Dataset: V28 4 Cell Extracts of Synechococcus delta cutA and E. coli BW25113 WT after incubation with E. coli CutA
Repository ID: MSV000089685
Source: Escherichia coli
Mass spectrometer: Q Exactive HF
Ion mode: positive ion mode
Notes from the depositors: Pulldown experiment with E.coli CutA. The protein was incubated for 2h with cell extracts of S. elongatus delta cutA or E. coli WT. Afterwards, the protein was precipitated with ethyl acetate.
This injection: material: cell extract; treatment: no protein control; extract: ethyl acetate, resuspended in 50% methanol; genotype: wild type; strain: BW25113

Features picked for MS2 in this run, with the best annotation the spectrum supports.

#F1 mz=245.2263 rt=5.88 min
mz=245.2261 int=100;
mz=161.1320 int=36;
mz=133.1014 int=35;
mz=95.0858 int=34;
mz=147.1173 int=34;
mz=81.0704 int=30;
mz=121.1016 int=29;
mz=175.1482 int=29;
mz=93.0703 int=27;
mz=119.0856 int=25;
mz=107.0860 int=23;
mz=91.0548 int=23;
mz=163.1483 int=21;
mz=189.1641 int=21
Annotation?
The ion is C18H29+. May be an in-source fragment. Estimated probability 1.00.
Assigned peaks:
  245.2261 precursor
  189.1641 C14H21+ loss of C4H8
  175.1482 C13H19+ loss of C5H10
  163.1483 C12H19+ loss of C6H10
  161.1320 C12H17+ loss of C6H12
  147.1173 C11H15+ loss of C7H14
  133.1014 C10H13+
  121.1016 C9H13+
  119.0856 C9H11+
  107.0860 C8H11+
  95.0858 C7H11+
  93.0703 C7H9+
  91.0548 C7H7+
  81.0704 C6H9+

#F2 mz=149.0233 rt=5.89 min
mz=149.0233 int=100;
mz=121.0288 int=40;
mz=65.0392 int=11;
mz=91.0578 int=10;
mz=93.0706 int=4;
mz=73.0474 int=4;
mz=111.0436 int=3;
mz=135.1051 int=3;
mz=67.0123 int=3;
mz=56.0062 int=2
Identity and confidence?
The ion is C8H5O3+. Estimated probability 1.00.
Assigned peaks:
  149.0233 precursor
  121.0288 C7H5O2+ loss of CO
  65.0392 C5H5+ loss of C3O3

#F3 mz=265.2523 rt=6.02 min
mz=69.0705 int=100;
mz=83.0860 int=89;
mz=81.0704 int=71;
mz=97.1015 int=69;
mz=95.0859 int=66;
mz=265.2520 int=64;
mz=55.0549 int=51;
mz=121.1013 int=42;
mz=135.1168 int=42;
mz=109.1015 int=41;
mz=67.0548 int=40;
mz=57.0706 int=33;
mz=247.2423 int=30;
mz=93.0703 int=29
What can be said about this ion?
The ion is C18H33O+. Estimated probability 1.00.
Assigned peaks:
  265.2520 precursor
  247.2423 C18H31+ loss of H2O
  135.1168 C10H15+
  121.1013 C9H13+
  109.1015 C8H13+
  97.1015 C7H13+
  95.0859 C7H11+
  93.0703 C7H9+
  83.0860 C6H11+
  81.0704 C6H9+
  69.0705 C5H9+
  67.0548 C5H7+
  57.0706 C4H9+
  55.0549 C4H7+

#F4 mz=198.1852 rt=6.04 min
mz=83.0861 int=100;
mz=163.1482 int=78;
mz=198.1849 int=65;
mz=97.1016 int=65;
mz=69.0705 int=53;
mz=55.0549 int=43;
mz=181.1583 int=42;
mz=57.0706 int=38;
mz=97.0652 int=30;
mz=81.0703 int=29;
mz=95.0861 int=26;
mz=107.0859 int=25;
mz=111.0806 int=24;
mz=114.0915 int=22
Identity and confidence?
The ion is C12H24NO+. Estimated probability 1.00.
Candidates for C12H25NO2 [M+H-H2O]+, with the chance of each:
  3-hydroxydodecanamide, CCCCCCCCCC(O)CC(N)=O 0.07
  CCCCCCC(O)CCCCC(N)=O (in silico) 0.03
  something else 0.90
Assigned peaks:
  198.1849 precursor
  181.1583 C12H21O+ loss of NH3
  163.1482 C12H19+ loss of H2O + NH3
  114.0915 C6H12NO+ loss of C6H12
  111.0806 C7H11O+ loss of C5H13N
  107.0859 C8H11+ loss of C4H13NO
  97.1016 C7H13+
  97.0652 C6H9O+
  95.0861 C7H11+
  83.0861 C6H11+
  81.0703 C6H9+
  69.0705 C5H9+
  57.0706 C4H9+
  55.0549 C4H7+

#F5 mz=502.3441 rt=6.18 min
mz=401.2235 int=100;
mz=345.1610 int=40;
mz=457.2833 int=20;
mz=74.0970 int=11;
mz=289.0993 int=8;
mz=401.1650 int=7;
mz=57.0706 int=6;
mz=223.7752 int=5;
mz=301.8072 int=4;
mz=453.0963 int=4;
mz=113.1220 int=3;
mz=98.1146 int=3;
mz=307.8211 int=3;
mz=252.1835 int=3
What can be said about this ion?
Unassigned.

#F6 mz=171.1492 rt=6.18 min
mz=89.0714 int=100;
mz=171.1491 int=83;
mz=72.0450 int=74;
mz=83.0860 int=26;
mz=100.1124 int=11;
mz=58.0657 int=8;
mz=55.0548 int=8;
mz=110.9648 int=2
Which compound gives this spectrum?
Likely formula C9H18N2O ([M+H]+, ion C9H19N2O+). Estimated probability 0.90.
Candidates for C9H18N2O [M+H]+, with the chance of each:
  3-Cyclohexyl-1,1-dimethylurea, CN(C)C(=O)NC1CCCCC1 0.28
  something else 0.72
Assigned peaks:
  171.1491 precursor
  100.1124 C6H14N+ loss of C3H5NO
  89.0714 C3H9N2O+ loss of C6H10
  83.0860 C6H11+ loss of C3H8N2O
  72.0450 C3H6NO+ loss of C6H13N
  58.0657 C3H8N+
  55.0548 C4H7+

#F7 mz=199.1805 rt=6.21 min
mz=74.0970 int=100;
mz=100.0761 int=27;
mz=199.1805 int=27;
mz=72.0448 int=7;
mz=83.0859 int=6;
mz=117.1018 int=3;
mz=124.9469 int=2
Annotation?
Likely formula C11H22N2O ([M+H]+, ion C11H23N2O+). Estimated probability 0.96.
Candidates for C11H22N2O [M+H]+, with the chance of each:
  3-cyclohexyl-1,1-diethylurea, CCN(CC)C(=O)NC1CCCCC1 0.20
  something else 0.80
Assigned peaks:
  199.1805 precursor
  100.0761 C5H10NO+ loss of C6H13N
  83.0859 C6H11+
  74.0970 C4H12N+
  72.0448 C3H6NO+

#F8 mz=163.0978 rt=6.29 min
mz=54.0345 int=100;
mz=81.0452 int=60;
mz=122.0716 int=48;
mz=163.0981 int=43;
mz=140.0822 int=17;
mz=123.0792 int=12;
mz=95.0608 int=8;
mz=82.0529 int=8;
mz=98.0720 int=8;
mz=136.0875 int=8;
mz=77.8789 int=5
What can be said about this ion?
The ion is C8H11N4+. Estimated probability 1.00.
Assigned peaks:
  163.0981 precursor
  136.0875 C7H10N3+ loss of HCN
  123.0792 C6H9N3+•
  122.0716 C6H8N3+ loss of C2H3N
  98.0720 C4H8N3+ loss of C4H3N
  95.0608 C5H7N2+ loss of C3H4N2
  81.0452 C4H5N2+ loss of C4H6N2
  54.0345 C3H4N+

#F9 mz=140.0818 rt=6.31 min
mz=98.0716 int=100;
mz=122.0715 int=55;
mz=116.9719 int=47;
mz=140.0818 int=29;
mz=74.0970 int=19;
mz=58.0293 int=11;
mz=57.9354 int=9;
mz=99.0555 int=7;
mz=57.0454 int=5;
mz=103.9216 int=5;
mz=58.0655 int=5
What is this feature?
Likely formula C6H9N3O ([M+H]+, ion C6H10N3O+). Estimated probability 0.98.
Assigned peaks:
  140.0818 precursor
  122.0715 C6H8N3+ loss of H2O
  99.0555 C4H7N2O+ loss of C2H3N
  98.0716 C4H8N3+ loss of C2H2O
  58.0655 C3H8N+ loss of C3H2N2O
  58.0293 C2H4NO+ loss of C4H6N2
  57.0454 C2H5N2+ loss of C4H5NO

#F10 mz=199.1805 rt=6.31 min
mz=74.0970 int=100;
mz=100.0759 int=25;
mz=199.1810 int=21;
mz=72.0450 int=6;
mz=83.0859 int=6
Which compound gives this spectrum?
Likely formula C11H22N2O ([M+H]+, ion C11H23N2O+). Class: Organic carbonic acids and derivatives. Estimated probability 0.96.
Candidates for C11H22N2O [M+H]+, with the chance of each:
  3-cyclohexyl-1,1-diethylurea, CCN(CC)C(=O)NC1CCCCC1 0.20
  something else 0.80
Assigned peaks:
  199.1810 precursor
  100.0759 C5H10NO+ loss of C6H13N
  83.0859 C6H11+
  74.0970 C4H12N+
  72.0450 C3H6NO+

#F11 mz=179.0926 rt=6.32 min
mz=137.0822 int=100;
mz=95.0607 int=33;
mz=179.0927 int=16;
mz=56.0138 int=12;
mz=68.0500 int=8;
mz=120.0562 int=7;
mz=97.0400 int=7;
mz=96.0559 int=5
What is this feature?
The ion is C8H11N4O+. Estimated probability 1.00.
Assigned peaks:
  179.0927 precursor
  137.0822 C6H9N4+ loss of C2H2O
  120.0562 C6H6N3+ loss of C2H5NO
  97.0400 C4H5N2O+ loss of C4H6N2
  96.0559 C4H6N3+ loss of C4H5NO
  95.0607 C5H7N2+ loss of C3H4N2O
  68.0500 C4H6N+
  56.0138 C2H2NO+

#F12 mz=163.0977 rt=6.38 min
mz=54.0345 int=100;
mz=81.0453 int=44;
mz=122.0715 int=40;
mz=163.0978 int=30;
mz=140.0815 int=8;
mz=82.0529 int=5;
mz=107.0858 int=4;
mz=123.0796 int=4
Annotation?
The ion is C8H11N4+. Estimated probability 1.00.
Assigned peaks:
  163.0978 precursor
  122.0715 C6H8N3+ loss of C2H3N
  81.0453 C4H5N2+ loss of C4H6N2
  54.0345 C3H4N+
